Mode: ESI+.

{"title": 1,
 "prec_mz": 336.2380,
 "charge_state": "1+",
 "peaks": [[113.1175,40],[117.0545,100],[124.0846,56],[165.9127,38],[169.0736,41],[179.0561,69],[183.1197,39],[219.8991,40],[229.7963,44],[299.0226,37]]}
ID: Unassigned. Retention 704 s.

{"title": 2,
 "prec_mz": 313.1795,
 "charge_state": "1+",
 "peaks": [[107.0489,8,"C7H7O+"],[135.0804,36,"C9H11O+"],[163.0753,6,"C10H11O2+"],[163.1118,25,"C11H15O+"],[191.1066,100,"C12H15O2+"],[313.1794,4,"precursor"]]}
ID: Ion formula C20H25O3+; adduct and structure open. (p = 1.00). Retention 850 s.

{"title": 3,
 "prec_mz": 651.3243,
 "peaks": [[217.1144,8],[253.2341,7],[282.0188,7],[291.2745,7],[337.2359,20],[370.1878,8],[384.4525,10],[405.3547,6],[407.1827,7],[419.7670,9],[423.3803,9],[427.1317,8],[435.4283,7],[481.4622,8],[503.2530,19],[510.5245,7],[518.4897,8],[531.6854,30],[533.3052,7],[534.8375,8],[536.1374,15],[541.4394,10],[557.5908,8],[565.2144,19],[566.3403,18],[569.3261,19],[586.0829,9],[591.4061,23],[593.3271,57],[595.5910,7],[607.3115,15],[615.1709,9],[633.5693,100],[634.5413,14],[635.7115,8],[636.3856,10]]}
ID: Unknown. Retention 943 s.

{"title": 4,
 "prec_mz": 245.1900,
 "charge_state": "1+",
 "peaks": [[95.0853,1,"C7H11+"],[97.1009,13,"C7H13+"],[109.1012,2,"C8H13+"],[119.0850,1,"C9H11+"],[121.1009,1,"C9H13+"],[123.1168,6,"C9H15+"],[128.9535,3],[133.0645,2,"C9H9O+"],[133.1010,1,"C10H13+"],[135.0804,8,"C9H11O+"],[135.1167,1,"C10H15+"],[147.0803,3,"C10H11O+ (loss of C7H14)"],[147.1169,2,"C11H15+ (loss of C6H10O)"],[149.0962,7,"C10H13O+ (loss of C7H12)"],[149.1318,1,"C11H17+ (loss of C6H8O)"],[161.0611,2],[161.0962,9,"C11H13O+ (loss of C6H12)"],[161.1326,3,"C12H17+ (loss of C5H8O)"],[163.1128,1],[163.1495,1],[173.0962,1,"C12H13O+ (loss of C5H12)"],[174.1062,1],[175.0754,1],[175.1117,15,"C12H15O+ (loss of C5H10)"],[175.1477,2,"C13H19+ (loss of C4H6O)"],[187.1115,2,"C13H15O+ (loss of C4H10)"],[189.0908,5],[189.1274,17,"C13H17O+ (loss of C4H8)"],[189.1637,2,"C14H21+ (loss of C3H4O)"],[203.1063,2],[203.1429,10,"C14H19O+ (loss of C3H6)"],[203.1790,1,"C15H23+ (loss of C2H2O)"],[217.1223,1],[217.1588,2,"C15H21O+ (loss of C2H4)"],[227.1426,2],[245.1898,100,"precursor"]]}
ID: Ion formula C17H25O+; adduct and structure open. (p = 0.93). Retention 958 s.

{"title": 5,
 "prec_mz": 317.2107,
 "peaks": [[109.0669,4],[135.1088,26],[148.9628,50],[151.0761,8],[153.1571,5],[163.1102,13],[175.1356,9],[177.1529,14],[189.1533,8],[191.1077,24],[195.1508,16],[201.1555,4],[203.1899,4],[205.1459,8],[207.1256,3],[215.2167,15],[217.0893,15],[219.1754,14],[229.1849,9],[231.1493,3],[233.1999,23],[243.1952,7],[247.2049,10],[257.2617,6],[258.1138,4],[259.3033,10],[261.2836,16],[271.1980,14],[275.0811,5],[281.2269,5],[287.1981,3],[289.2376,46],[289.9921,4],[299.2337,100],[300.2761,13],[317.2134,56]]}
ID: Unknown. Retention 1271 s.

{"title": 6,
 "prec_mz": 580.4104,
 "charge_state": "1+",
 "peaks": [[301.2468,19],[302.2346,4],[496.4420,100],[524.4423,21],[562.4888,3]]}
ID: Not annotated. Retention 1550 s.

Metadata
Species: Homo sapiens
MS platform: LTQ Orbitrap Velos
Study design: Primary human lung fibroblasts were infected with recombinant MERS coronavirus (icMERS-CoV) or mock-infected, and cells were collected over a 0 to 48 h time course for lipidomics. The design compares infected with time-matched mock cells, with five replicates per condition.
Treatment: icMERS-CoV infection
Material: primary lung fibroblasts
Time: 0 h
Method: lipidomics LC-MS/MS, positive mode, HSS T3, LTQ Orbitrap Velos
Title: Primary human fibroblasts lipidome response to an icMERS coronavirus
